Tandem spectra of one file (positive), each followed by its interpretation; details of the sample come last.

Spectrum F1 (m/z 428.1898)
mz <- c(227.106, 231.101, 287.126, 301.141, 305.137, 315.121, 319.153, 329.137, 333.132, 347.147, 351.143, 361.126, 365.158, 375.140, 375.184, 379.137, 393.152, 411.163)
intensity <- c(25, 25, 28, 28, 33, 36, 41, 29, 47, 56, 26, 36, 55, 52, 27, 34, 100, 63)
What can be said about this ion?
Ion C20H30NO9+, likely [M+NH4]+ of C20H26O9; structure open. (p = 0.95). Eluted at 352 s.
Peak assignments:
- 227.106: C15H15O2+
- 231.101: C14H15O3+
- 287.126: C17H19O4+
- 305.137: C17H21O5+
- 315.121: C18H19O5+
- 319.153: C18H23O5+
- 329.137: C19H21O5+ (CH9NO4 lost)
- 333.132: C18H21O6+ (C2H9NO3 lost)
- 347.147: C19H23O6+ (CH7NO3 lost)
- 351.143: C18H23O7+ (C2H7NO2 lost)
- 361.126: C19H21O7+ (CH9NO2 lost)
- 365.158: C19H25O7+ (CH5NO2 lost)
- 379.137: C19H23O8+ (CH7NO lost)
- 393.152: C20H25O8+ (H2O + NH3 lost)
- 411.163: C20H27O9+ (NH3 lost)

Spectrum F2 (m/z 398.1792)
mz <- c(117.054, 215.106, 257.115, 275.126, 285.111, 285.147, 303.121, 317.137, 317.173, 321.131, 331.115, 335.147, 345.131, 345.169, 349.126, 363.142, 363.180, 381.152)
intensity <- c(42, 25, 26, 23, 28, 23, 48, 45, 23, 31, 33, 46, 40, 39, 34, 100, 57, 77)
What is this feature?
Ion C19H28NO8+, likely [M+NH4]+ of C19H24O8; structure open. (p = 0.97). Eluted at 353 s.
Peak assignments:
- 117.054: C5H9O3+
- 215.106: C14H15O2+
- 257.115: C16H17O3+
- 275.126: C16H19O4+
- 285.111: C17H17O4+
- 285.147: C18H21O3+
- 303.121: C17H19O5+ (C2H9NO3 lost)
- 317.137: C18H21O5+ (CH7NO3 lost)
- 321.131: C17H21O6+ (C2H7NO2 lost)
- 331.115: C18H19O6+ (CH9NO2 lost)
- 335.147: C18H23O6+ (CH5NO2 lost)
- 345.131: C19H21O6+ (2 H2O + NH3 lost)
- 349.126: C18H21O7+ (CH7NO lost)
- 363.142: C19H23O7+ (H2O + NH3 lost)
- 381.152: C19H25O8+ (NH3 lost)

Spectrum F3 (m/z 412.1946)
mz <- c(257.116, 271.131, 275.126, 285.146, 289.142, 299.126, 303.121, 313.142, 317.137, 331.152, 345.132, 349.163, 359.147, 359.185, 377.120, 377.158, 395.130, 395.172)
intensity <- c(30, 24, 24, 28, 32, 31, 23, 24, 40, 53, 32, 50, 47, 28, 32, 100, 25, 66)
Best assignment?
Ion C20H30NO8+, likely [M+NH4]+ of C20H26O8; structure open. (p = 0.97). Eluted at 356 s.
Peak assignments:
- 271.131: C17H19O3+
- 275.126: C16H19O4+
- 285.146: C18H21O3+
- 289.142: C17H21O4+
- 299.126: C18H19O4+
- 303.121: C17H19O5+
- 313.142: C19H21O4+ (CH9NO4 lost)
- 317.137: C18H21O5+ (C2H9NO3 lost)
- 331.152: C19H23O5+ (CH7NO3 lost)
- 345.132: C19H21O6+ (CH9NO2 lost)
- 349.163: C19H25O6+ (CH5NO2 lost)
- 359.147: C20H23O6+ (2 H2O + NH3 lost)
- 377.158: C20H25O7+ (H2O + NH3 lost)

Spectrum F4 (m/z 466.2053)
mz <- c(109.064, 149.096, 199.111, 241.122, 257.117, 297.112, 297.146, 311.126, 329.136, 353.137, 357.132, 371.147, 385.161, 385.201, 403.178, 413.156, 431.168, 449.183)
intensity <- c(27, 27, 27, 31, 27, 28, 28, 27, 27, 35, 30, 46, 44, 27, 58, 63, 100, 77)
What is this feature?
Ion C23H32NO9+, likely [M+NH4]+ of C23H28O9; structure open. (p = 0.99). Eluted at 352 s.
Peak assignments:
- 109.064: C7H9O+
- 149.096: C10H13O+
- 199.111: C14H15O+
- 241.122: C16H17O2+
- 257.117: C16H17O3+
- 329.136: C19H21O5+
- 353.137: C21H21O5+
- 357.132: C20H21O6+
- 371.147: C21H23O6+ (C2H9NO3 lost)
- 431.168: C23H27O8+ (H2O + NH3 lost)

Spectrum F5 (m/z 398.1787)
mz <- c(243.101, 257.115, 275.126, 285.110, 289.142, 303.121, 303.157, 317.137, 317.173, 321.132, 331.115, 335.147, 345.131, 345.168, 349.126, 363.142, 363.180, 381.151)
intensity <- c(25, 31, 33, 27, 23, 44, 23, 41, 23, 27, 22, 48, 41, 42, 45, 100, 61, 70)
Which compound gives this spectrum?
Ion C19H28NO8+, likely [M+NH4]+ of C19H24O8; structure open. (p = 0.96). Eluted at 362 s.
Peak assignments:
- 257.115: C16H17O3+
- 275.126: C16H19O4+
- 285.110: C17H17O4+
- 289.142: C17H21O4+
- 303.121: C17H19O5+ (C2H9NO3 lost)
- 303.157: C18H23O4+ (CH5NO4 lost)
- 317.137: C18H21O5+ (CH7NO3 lost)
- 321.132: C17H21O6+ (C2H7NO2 lost)
- 335.147: C18H23O6+ (CH5NO2 lost)
- 345.131: C19H21O6+ (2 H2O + NH3 lost)
- 349.126: C18H21O7+ (CH7NO lost)
- 363.142: C19H23O7+ (H2O + NH3 lost)

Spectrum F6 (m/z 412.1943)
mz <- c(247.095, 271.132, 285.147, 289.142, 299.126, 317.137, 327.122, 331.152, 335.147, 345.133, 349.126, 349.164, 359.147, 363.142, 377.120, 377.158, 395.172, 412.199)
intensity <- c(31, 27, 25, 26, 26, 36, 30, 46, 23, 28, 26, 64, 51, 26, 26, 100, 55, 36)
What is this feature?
Ion C20H30NO8+, likely [M+NH4]+ of C20H26O8; structure open. (p = 0.95). Eluted at 362 s.
Peak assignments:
- 247.095: C14H15O4+
- 271.132: C17H19O3+
- 285.147: C18H21O3+
- 289.142: C17H21O4+
- 299.126: C18H19O4+
- 317.137: C18H21O5+ (C2H9NO3 lost)
- 327.122: C19H19O5+ (CH11NO3 lost)
- 331.152: C19H23O5+ (CH7NO3 lost)
- 335.147: C18H23O6+ (C2H7NO2 lost)
- 345.133: C19H21O6+ (CH9NO2 lost)
- 349.164: C19H25O6+ (CH5NO2 lost)
- 359.147: C20H23O6+ (2 H2O + NH3 lost)
- 363.142: C19H23O7+ (CH7NO lost)
- 377.158: C20H25O7+ (H2O + NH3 lost)
- 412.199: precursor

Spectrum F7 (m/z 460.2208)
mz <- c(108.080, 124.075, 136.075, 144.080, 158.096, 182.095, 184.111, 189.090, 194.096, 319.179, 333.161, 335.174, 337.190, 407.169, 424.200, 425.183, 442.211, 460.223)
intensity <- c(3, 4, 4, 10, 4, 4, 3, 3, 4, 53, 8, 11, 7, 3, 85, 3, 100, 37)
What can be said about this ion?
Ion formula C27H30N3O4+; adduct and structure open. (p = 0.96). Eluted at 354 s.
Peak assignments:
- 124.075: C7H10NO+
- 144.080: C10H10N+
- 158.096: C11H12N+
- 194.096: C14H12N+
- 319.179: C21H23N2O+
- 335.174: C21H23N2O2+
- 337.190: C21H25N2O2+
- 424.200: C27H26N3O2+ (2 H2O lost)
- 442.211: C27H28N3O3+ (H2O lost)
- 460.223: precursor

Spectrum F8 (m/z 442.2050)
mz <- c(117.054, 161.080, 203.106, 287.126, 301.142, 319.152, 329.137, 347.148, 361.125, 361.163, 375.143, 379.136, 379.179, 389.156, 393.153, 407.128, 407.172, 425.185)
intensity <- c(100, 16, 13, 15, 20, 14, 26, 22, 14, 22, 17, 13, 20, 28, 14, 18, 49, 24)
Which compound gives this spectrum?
Ion formula C21H32NO9+; adduct and structure open. Class: Prenol lipids. (p = 0.91). Eluted at 361 s.
Peak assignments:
- 117.054: C5H9O3+
- 161.080: C7H13O4+
- 203.106: C13H15O2+
- 301.142: C18H21O4+
- 319.152: C18H23O5+
- 329.137: C19H21O5+
- 347.148: C19H23O6+ (C2H9NO3 lost)
- 361.163: C20H25O6+ (CH7NO3 lost)
- 375.143: C20H23O7+ (CH9NO2 lost)
- 393.153: C20H25O8+ (CH7NO lost)

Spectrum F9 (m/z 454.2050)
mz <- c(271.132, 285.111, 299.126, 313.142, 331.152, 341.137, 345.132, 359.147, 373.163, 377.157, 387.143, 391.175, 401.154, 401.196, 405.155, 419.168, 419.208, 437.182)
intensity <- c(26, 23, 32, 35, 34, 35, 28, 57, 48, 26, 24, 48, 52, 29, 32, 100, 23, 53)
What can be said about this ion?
Ion C22H32NO9+, likely [M+NH4]+ of C22H28O9; structure open. (p = 0.93). Eluted at 363 s.
Peak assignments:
- 271.132: C17H19O3+
- 313.142: C19H21O4+
- 331.152: C19H23O5+
- 341.137: C20H21O5+
- 345.132: C19H21O6+
- 359.147: C20H23O6+ (C2H9NO3 lost)
- 373.163: C21H25O6+ (CH7NO3 lost)
- 377.157: C20H25O7+ (C2H7NO2 lost)
- 387.143: C21H23O7+ (CH9NO2 lost)
- 419.168: C22H27O8+ (H2O + NH3 lost)

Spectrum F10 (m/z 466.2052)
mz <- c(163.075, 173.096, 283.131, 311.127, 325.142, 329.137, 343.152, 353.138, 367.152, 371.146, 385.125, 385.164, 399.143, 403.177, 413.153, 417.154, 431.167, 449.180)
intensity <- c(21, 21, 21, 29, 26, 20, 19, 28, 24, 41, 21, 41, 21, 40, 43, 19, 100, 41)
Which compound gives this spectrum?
Ion C23H32NO9+, likely [M+NH4]+ of C23H28O9; structure open. (p = 0.99). Eluted at 346 s.
Peak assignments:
- 163.075: C10H11O2+
- 173.096: C12H13O+
- 283.131: C18H19O3+
- 325.142: C20H21O4+
- 329.137: C19H21O5+
- 343.152: C20H23O5+
- 353.138: C21H21O5+
- 367.152: C22H23O5+ (CH9NO4 lost)
- 371.146: C21H23O6+ (C2H9NO3 lost)
- 399.143: C22H23O7+ (CH9NO2 lost)
- 417.154: C22H25O8+ (CH7NO lost)
- 431.167: C23H27O8+ (H2O + NH3 lost)

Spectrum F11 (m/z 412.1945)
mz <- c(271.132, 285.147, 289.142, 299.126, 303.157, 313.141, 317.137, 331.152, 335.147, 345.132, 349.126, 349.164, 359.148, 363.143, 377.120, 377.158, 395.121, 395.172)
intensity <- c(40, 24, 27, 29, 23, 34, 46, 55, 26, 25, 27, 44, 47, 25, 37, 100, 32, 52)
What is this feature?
Ion C20H30NO8+, likely [M+NH4]+ of C20H26O8; structure open. (p = 0.95). Eluted at 344 s.
Peak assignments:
- 271.132: C17H19O3+
- 285.147: C18H21O3+
- 289.142: C17H21O4+
- 299.126: C18H19O4+
- 303.157: C18H23O4+
- 317.137: C18H21O5+ (C2H9NO3 lost)
- 331.152: C19H23O5+ (CH7NO3 lost)
- 335.147: C18H23O6+ (C2H7NO2 lost)
- 345.132: C19H21O6+ (CH9NO2 lost)
- 349.126: C18H21O7+ (C2H9NO lost)
- 349.164: C19H25O6+ (CH5NO2 lost)
- 359.148: C20H23O6+ (2 H2O + NH3 lost)
- 363.143: C19H23O7+ (CH7NO lost)
- 377.158: C20H25O7+ (H2O + NH3 lost)

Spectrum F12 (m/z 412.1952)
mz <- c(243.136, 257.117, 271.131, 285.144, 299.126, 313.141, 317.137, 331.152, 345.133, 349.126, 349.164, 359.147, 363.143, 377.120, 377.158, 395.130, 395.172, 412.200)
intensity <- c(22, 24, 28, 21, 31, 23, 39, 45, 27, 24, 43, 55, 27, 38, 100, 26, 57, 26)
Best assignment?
Ion C20H30NO8+, likely [M+NH4]+ of C20H26O8; structure open. (p = 0.97). Eluted at 350 s.
Peak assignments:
- 243.136: C16H19O2+
- 271.131: C17H19O3+
- 299.126: C18H19O4+
- 313.141: C19H21O4+ (CH9NO4 lost)
- 317.137: C18H21O5+ (C2H9NO3 lost)
- 331.152: C19H23O5+ (CH7NO3 lost)
- 345.133: C19H21O6+ (CH9NO2 lost)
- 349.126: C18H21O7+ (C2H9NO lost)
- 349.164: C19H25O6+ (CH5NO2 lost)
- 359.147: C20H23O6+ (2 H2O + NH3 lost)
- 363.143: C19H23O7+ (CH7NO lost)
- 377.158: C20H25O7+ (H2O + NH3 lost)
- 412.200: precursor

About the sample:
Source given for the study: environmental samples
MS platform: Q Exactive
Method: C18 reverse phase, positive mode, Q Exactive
Extract: solid phase extraction (PPL), methanol
Material: soil dissolved organic matter
Setting: Amazon rain-forest soil
Project: Soil DOM
MassIVE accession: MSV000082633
